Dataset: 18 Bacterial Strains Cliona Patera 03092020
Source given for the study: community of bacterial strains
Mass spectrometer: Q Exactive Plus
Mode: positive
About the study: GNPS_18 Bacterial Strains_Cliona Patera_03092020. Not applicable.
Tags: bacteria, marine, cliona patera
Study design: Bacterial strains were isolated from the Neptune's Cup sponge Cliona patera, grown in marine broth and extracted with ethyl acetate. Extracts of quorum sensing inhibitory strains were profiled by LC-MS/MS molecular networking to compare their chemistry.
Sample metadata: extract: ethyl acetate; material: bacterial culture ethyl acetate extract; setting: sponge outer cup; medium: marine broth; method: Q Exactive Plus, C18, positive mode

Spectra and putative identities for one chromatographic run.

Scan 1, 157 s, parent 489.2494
245.1284	100	C14H17N2O2+
217.1337	7	C13H17N2O+
172.1122	3
154.0738	12	C7H10N2O2+•
120.0806	24	C8H10N+
98.0602	2
70.0651	44	C4H8N+
68.9211	3
-> Ion formula C28H33N4O4+; adduct and structure open.

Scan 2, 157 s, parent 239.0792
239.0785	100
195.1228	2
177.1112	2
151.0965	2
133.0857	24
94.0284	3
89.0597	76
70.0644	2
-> Likely formula C12H12N2O2 ([M+Na]+, ion C12H12N2NaO2+). Another ion of the same compound would help confirm this.

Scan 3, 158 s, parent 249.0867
249.0868	100	precursor
231.0758	2	C12H11N2O3+ loss of H2O
221.0558	13	C10H9N2O4+ loss of C2H4
205.0610	3	C10H9N2O3+ loss of C2H4O
203.0447	10	C10H7N2O3+ loss of C2H6O
187.0500	2	C10H7N2O2+ loss of C2H6O2
185.0347	1
157.0391	1	C9H5N2O+ loss of C3H8O3
-> Likely formula C12H12N2O4 ([M+H]+, ion C12H13N2O4+).
Ranked candidates for C12H12N2O4 [M+H]+: 0.10 Hydroxynalidixic acid, CCn1cc(C(=O)O)c(=O)c2ccc(CO)nc21 | 0.04 CCn1cc(C(=O)O)c(=O)c2cc(O)c(C)nc21 | 0.86 none of these

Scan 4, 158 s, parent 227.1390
227.1391	91	precursor
209.1305	3
199.1438	7	C10H19N2O2+ loss of CO
182.1174	4
181.1338	7	C10H17N2O+ loss of CH2O2
167.0706	2
153.1387	5	C9H17N2+ loss of C2H2O3
136.1120	3	C9H14N+ loss of C2H5NO3
114.0913	23	C6H12NO+
114.0548	19	C5H8NO2+
107.0856	3
93.0700	3
86.0963	80	C5H12N+
86.0600	100	C4H8NO+
72.0444	3
70.0651	8
69.0699	9
68.0495	9	C4H6N+
-> Tentative: cyclo(L-Leu-L-4-Hyp) (C11H18N2O3, [M+H]+), CC(C)CC1NC(=O)C2CC(O)CN2C1=O, or a close isomer.

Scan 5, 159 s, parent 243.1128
243.1136	21	precursor
216.0772	8
215.1179	82	C13H15N2O+ loss of CO
193.0856	5
187.1227	100	C12H15N2+ loss of C2O2
172.0866	10
170.0961	18	C12H12N+ loss of C2H3NO2
165.0911	7	C10H13O2+ loss of C4H2N2
160.1119	44	C11H14N+ loss of C3HNO2
152.0580	15	C7H8N2O2+•
151.0753	10	C9H11O2+ loss of C5H4N2
137.0598	5	C8H9O2+
123.0807	6	C8H11O+
114.0548	7	C5H8NO2+
113.0708	9	C5H9N2O+
105.0698	8	C8H9+
91.0542	13	C7H7+
70.0651	10	C4H8N+
-> Ion formula C14H15N2O2+; adduct and structure open.

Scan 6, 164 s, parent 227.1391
227.1390	50	precursor
199.1436	4	C10H19N2O2+ loss of CO
181.1335	5	C10H17N2O+ loss of CH2O2
177.0910	2
167.0702	4
153.1385	3	C9H17N2+ loss of C2H2O3
149.0960	3
116.0703	2
114.0912	30	C6H12NO+
114.0547	10	C5H8NO2+
107.0855	2	C8H11+
107.0491	3
86.0963	53	C5H12N+
86.0599	100	C4H8NO+
72.0444	2	C3H6NO+
70.0651	6	C4H8N+
69.0699	12	C5H9+
68.0494	5	C4H6N+
-> Formula C11H18N2O3, ion [M+H]+. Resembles cyclo(L-Leu-L-4-Hyp) (CC(C)CC1NC(=O)C2CC(O)CN2C1=O) but not peak for peak; possibly an isomer.

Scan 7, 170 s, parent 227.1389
227.1384	18	precursor
213.0658	4
199.1805	6
199.1435	2	C10H19N2O2+ loss of CO
185.0706	9
182.1537	6
167.1069	2
154.1590	9
149.0962	2
114.0912	25	C6H12NO+
114.0549	3	C5H8NO2+
86.0963	57	C5H12N+
86.0599	100	C4H8NO+
72.0443	2	C3H6NO+
69.0699	12	C5H9+
68.0493	2	C4H6N+
-> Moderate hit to cyclo(L-Leu-L-4-Hyp), CC(C)CC1NC(=O)C2CC(O)CN2C1=O; C11H18N2O3 as [M+H]+. The formula is firmer than the structure.

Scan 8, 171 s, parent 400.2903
383.2654	3
205.1436	5	C10H21O4+
191.1278	6	C9H19O4+
161.1171	11	C8H17O3+
147.1016	33	C7H15O3+
133.0857	23	C6H13O3+
131.0701	3
117.0909	12	C6H13O2+
117.0544	4	C5H9O3+
103.0754	56	C5H11O2+
101.0598	10	C5H9O2+
89.0597	85	C4H9O2+
87.0440	12	C4H7O2+
73.0647	9	C4H9O+
73.0284	4
70.0651	2
59.0493	100	C3H7O+
57.0337	4
-> Likely formula C18H38O8 ([M+NH4]+, ion C18H42NO8+).

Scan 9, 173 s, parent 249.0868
249.0868	100	precursor
231.0762	3	C12H11N2O3+ loss of H2O
221.0557	20	C10H9N2O4+ loss of C2H4
203.0448	12	C10H7N2O3+ loss of C2H6O
175.0501	2	C9H7N2O2+ loss of C3H6O2
-> Likely formula C12H12N2O4 ([M+H]+, ion C12H13N2O4+).
Ranked candidates for C12H12N2O4 [M+H]+: 0.10 Hydroxynalidixic acid, CCn1cc(C(=O)O)c(=O)c2ccc(CO)nc21 | 0.04 CCn1cc(C(=O)O)c(=O)c2cc(O)c(C)nc21 | 0.86 none of these

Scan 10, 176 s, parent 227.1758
227.1756	45	precursor
199.1803	12	C11H23N2O+ loss of CO
195.1019	3
182.1539	20	C11H20NO+ loss of CH3NO
181.1343	2
167.1067	4	C10H15O2+ loss of C2H8N2
154.1591	13	C10H20N+ loss of C2H3NO2
149.0964	3
121.1013	3
114.0913	16	C6H12NO+
114.0550	5	C5H8NO2+
107.0854	3
98.0966	3
95.0855	3
86.0964	100	C5H12N+
86.0600	15	C4H8NO+
72.0444	7	C3H6NO+
69.0700	4	C5H9+
-> Ion formula C12H23N2O2+; adduct and structure open.

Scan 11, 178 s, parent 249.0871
249.0874	100	precursor
235.0984	1
231.0769	4	C12H11N2O3+ loss of H2O
221.0564	17	C10H9N2O4+ loss of C2H4
203.0454	12	C10H7N2O3+ loss of C2H6O
175.0503	1	C9H7N2O2+ loss of C3H6O2
68.0333	1
-> Likely formula C12H12N2O4 ([M+H]+, ion C12H13N2O4+).
Ranked candidates for C12H12N2O4 [M+H]+: 0.10 Hydroxynalidixic acid, CCn1cc(C(=O)O)c(=O)c2ccc(CO)nc21 | 0.04 CCn1cc(C(=O)O)c(=O)c2cc(O)c(C)nc21 | 0.86 none of these

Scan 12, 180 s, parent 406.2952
388.2887	14
371.2578	11	C24H35O3+ loss of H2O + NH3
370.2784	28
353.2483	54	C24H33O2+ loss of 2 H2O + NH3
352.2687	22
335.2375	100	C24H31O+ loss of H9NO3
317.2270	35	C24H29+ loss of H11NO4
307.2423	15	C23H31+ loss of CH9NO4
253.1586	20
243.1382	15
235.1485	14
227.1435	26
209.1325	20
199.1481	13	C15H19+
197.1323	11	C15H17+
157.1013	12	C12H13+
100.0758	14	C5H10NO+
89.0599	14
-> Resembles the [M+H]+ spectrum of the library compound (CC(CCC(=O)OCCN)C1CCC2C3C(O)CC4CC(O)CCC4(C)C3CC(=O)C12C, m/z 450.3214); the precursor differs by -C2H4O. (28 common, 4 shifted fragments) Likely C24H39NO4, observed as [M+H]+. The formula is firmer than the structure.

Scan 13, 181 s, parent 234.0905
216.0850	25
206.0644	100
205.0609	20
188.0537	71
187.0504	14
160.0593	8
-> Not annotated.

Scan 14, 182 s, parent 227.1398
227.1398	100	precursor
199.1445	8	C10H19N2O2+ loss of CO
181.1350	7
167.1069	8	C10H15O2+ loss of CH4N2O
149.1326	7
149.0964	8	C10H13O+ loss of CH6N2O2
121.1011	7	C9H13+
114.0914	13	C6H12NO+
114.0550	16	C5H8NO2+
111.0442	5	C6H7O2+
107.0856	8	C8H11+
95.0858	7	C7H11+
93.0701	8	C7H9+
86.0965	85	C5H12N+
86.0601	45	C4H8NO+
81.0699	8	C6H9+
69.0700	10	C5H9+
68.0496	10	C4H6N+
-> Likely formula C11H18N2O3 ([M+H]+, ion C11H19N2O3+).
Ranked candidates for C11H18N2O3 [M+H]+: 0.06 cyclo(L-Leu-L-4-Hyp), CC(C)CC1NC(=O)C2CC(O)CN2C1=O | 0.06 CC(C)CC1NC(=O)C2C(O)CCN2C1=O | 0.05 CCC(C)C1NC(=O)C2CC(O)CN2C1=O | 0.05 CCC(C)C1NC(=O)C2C(O)CCN2C1=O | 0.78 none of these

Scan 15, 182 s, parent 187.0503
187.0503	95	precursor
159.0555	100	C9H7N2O+ loss of CO
143.0605	5	C9H7N2+ loss of CO2
131.0604	35	C8H7N2+ loss of C2O2
104.0496	22	C7H6N+ loss of C3HNO2
80.0494	2
-> Ion formula C10H7N2O2+; adduct and structure open. Possibly formed in the source.

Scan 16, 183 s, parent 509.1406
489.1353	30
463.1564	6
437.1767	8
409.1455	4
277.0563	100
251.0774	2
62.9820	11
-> Unknown.

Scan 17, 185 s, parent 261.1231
233.0922	100	C12H13N2O3+ loss of C2H4
215.0814	2
205.0608	19	C10H9N2O3+ loss of C4H8
187.0501	10	C10H7N2O2+ loss of C4H10O
179.1066	3
133.1010	2
120.0808	14	C8H10N+
86.0589	4
-> Ion formula C14H17N2O3+; adduct and structure open.

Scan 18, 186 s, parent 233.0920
233.0922	100	precursor
215.0816	4	C12H11N2O2+ loss of H2O
205.0609	19	C10H9N2O3+ loss of C2H4
187.0501	13	C10H7N2O2+ loss of C2H6O
159.0553	2	C9H7N2O+ loss of C3H6O2
-> Best structure, with high confidence: nalidixic acid, CCn1cc(C(=O)O)c(=O)c2ccc(C)nc21 (C12H12N2O3, [M+H]+). Class: Diazanaphthalenes.
Ranked candidates for C12H12N2O3 [M+H]+: 0.93 nalidixic acid, CCn1cc(C(=O)O)c(=O)c2ccc(C)nc21 | 0.07 none of these

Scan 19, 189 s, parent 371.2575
371.2571	67	precursor
353.2470	100	C24H33O2+ loss of H2O
335.2366	55	C24H31O+ loss of 2 H2O
317.2262	16	C24H29+ loss of 3 H2O
227.1430	11	C16H19O+
211.1478	12	C16H19+
209.1322	9	C16H17+
197.1320	14	C15H17+
183.1160	8	C14H15+
169.1008	9	C13H13+
159.1166	11	C12H15+
157.1031	13
145.1032	9
107.0872	8
105.0715	9
95.0872	11
93.0716	11
81.0714	8
-> Ion formula C24H35O3+; adduct and structure open. Possibly formed in the source.

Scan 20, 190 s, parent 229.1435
229.1415	30	precursor
215.1279	69	C11H19O4+ loss of CH2
211.1325	33	C12H19O3+ loss of H2O
197.1172	19	C11H17O3+ loss of CH4O
179.1064	67	C11H15O2+ loss of CH6O2
161.0961	33	C11H13O+ loss of CH8O3
151.1118	100	C10H15O+ loss of C2H6O3
144.0444	79
137.0959	22	C9H13O+ loss of C3H8O3
133.1010	98	C10H13+ loss of C2H8O4
119.0854	32	C9H11+
109.1010	51	C8H13+
107.0854	25	C8H11+
105.0699	22	C8H9+
91.0543	25	C7H7+
86.0058	35
81.0698	29	C6H9+
67.0543	20	C5H7+
-> Likely formula C12H20O4 ([M+H]+, ion C12H21O4+).

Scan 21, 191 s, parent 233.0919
233.0919	100	precursor
215.0813	4	C12H11N2O2+ loss of H2O
205.0606	18	C10H9N2O3+ loss of C2H4
187.0499	12	C10H7N2O2+ loss of C2H6O
159.0552	2	C9H7N2O+ loss of C3H6O2
-> Best structure, with high confidence: nalidixic acid, CCn1cc(C(=O)O)c(=O)c2ccc(C)nc21 (C12H12N2O3, [M+H]+).
Ranked candidates for C12H12N2O3 [M+H]+: 0.93 nalidixic acid, CCn1cc(C(=O)O)c(=O)c2ccc(C)nc21 | 0.07 none of these

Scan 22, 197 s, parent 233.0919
233.0918	100	precursor
215.0810	4	C12H11N2O2+ loss of H2O
205.0605	18	C10H9N2O3+ loss of C2H4
187.0498	13	C10H7N2O2+ loss of C2H6O
159.0551	2	C9H7N2O+ loss of C3H6O2
-> Best structure, with high confidence: nalidixic acid, CCn1cc(C(=O)O)c(=O)c2ccc(C)nc21 (C12H12N2O3, [M+H]+).
Ranked candidates for C12H12N2O3 [M+H]+: 0.93 nalidixic acid, CCn1cc(C(=O)O)c(=O)c2ccc(C)nc21 | 0.07 none of these

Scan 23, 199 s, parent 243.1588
229.1433	22	C12H21O4+ loss of CH2
225.1482	23	C13H21O3+ loss of H2O
211.1327	16	C12H19O3+ loss of CH4O
193.1219	100	C12H17O2+ loss of CH6O2
179.1062	14	C11H15O2+ loss of C2H8O2
175.1115	26	C12H15O+ loss of CH8O3
165.1272	65	C11H17O+ loss of C2H6O3
151.1116	34	C10H15O+ loss of C3H8O3
147.1167	60	C11H15+ loss of C2H8O4
133.1009	31	C10H13+
123.1165	21	C9H15+
119.0853	20	C9H11+
109.1010	20	C8H13+
107.0854	16	C8H11+
105.0697	21	C8H9+
95.0855	32	C7H11+
81.0698	35	C6H9+
69.0698	15	C5H9+
-> Ion formula C13H23O4+; adduct and structure open.

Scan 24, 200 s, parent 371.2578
371.2584	100	precursor
353.2478	43	C24H33O2+ loss of H2O
335.2369	14	C24H31O+ loss of 2 H2O
259.1687	6	C17H23O2+
211.1479	6	C16H19+
199.1477	5	C15H19+
197.1320	6	C15H17+
185.1322	6	C14H17+
171.1168	6	C13H15+
159.1168	9	C12H15+
157.1012	8	C12H13+
145.1011	10	C11H13+
133.1010	6	C10H13+
119.0854	6	C9H11+
107.0854	7	C8H11+
105.0698	7	C8H9+
95.0855	7	C7H11+
81.0698	6	C6H9+
-> Ion formula C24H35O3+; adduct and structure open. Possibly formed in the source.

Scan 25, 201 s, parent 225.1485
225.1482	100	precursor
207.1379	16	C13H19O2+ loss of H2O
197.1532	19	C12H21O2+ loss of CO
193.1221	85	C12H17O2+ loss of CH4O
175.1116	32	C12H15O+ loss of CH6O2
165.1273	51	C11H17O+ loss of C2H4O2
151.1118	57	C10H15O+ loss of C3H6O2
147.1168	45	C11H15+ loss of C2H6O3
133.1010	25	C10H13+ loss of C3H8O3
123.0802	16	C8H11O+
119.0854	22	C9H11+
109.0647	14	C7H9O+
107.0854	16	C8H11+
105.0698	19	C8H9+
95.0855	23	C7H11+
81.0698	31	C6H9+
67.0543	16	C5H7+
57.0337	15	C3H5O+
-> Ion formula C13H21O3+; adduct and structure open.

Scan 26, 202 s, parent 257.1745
257.1733	93	precursor
225.1488	58	C13H21O3+ loss of CH4O
221.1537	53	C14H21O2+ loss of 2 H2O
207.1379	84	C13H19O2+ loss of CH6O2
193.1585	65	C13H21O+ loss of CH2O2 + H2O
193.1223	48	C12H17O2+ loss of C2H8O2
179.1429	52	C12H19O+ loss of C2H6O3
175.1480	91	C13H19+ loss of CH6O4
147.1168	77	C11H15+
133.1010	51	C10H13+
119.0855	100	C9H11+
109.1010	64	C8H13+
95.0856	91	C7H11+
93.0699	47	C7H9+
93.0367	52
81.0698	83	C6H9+
69.0699	49	C5H9+
67.0543	49	C5H7+
-> Ion formula C14H25O4+; adduct and structure open.

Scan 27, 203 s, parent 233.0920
233.0923	100	precursor
215.0816	3	C12H11N2O2+ loss of H2O
205.0610	19	C10H9N2O3+ loss of C2H4
187.0502	11	C10H7N2O2+ loss of C2H6O
159.0555	2	C9H7N2O+ loss of C3H6O2
115.0866	1
-> Best structure, with high confidence: nalidixic acid, CCn1cc(C(=O)O)c(=O)c2ccc(C)nc21 (C12H12N2O3, [M+H]+).
Ranked candidates for C12H12N2O3 [M+H]+: 0.93 nalidixic acid, CCn1cc(C(=O)O)c(=O)c2ccc(C)nc21 | 0.07 none of these

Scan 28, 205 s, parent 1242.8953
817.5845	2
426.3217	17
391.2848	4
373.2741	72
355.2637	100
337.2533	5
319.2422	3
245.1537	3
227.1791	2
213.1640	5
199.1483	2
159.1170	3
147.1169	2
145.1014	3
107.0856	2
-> Unknown.

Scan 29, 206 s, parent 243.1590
229.1439	28	C12H21O4+ loss of CH2
226.0816	13
225.1485	33	C13H21O3+ loss of H2O
211.1331	11	C12H19O3+ loss of CH4O
193.1224	100	C12H17O2+ loss of CH6O2
175.1119	32	C12H15O+ loss of CH8O3
165.1276	76	C11H17O+ loss of C2H6O3
151.1120	29	C10H15O+ loss of C3H8O3
147.1171	66	C11H15+ loss of C2H8O4
133.1012	21	C10H13+
123.1168	21	C9H15+
121.1012	13	C9H13+
119.0856	15	C9H11+
107.0855	11	C8H11+
105.0700	18	C8H9+
95.0857	17	C7H11+
91.0544	11	C7H7+
81.0699	32	C6H9+
-> Ion formula C13H23O4+; adduct and structure open.
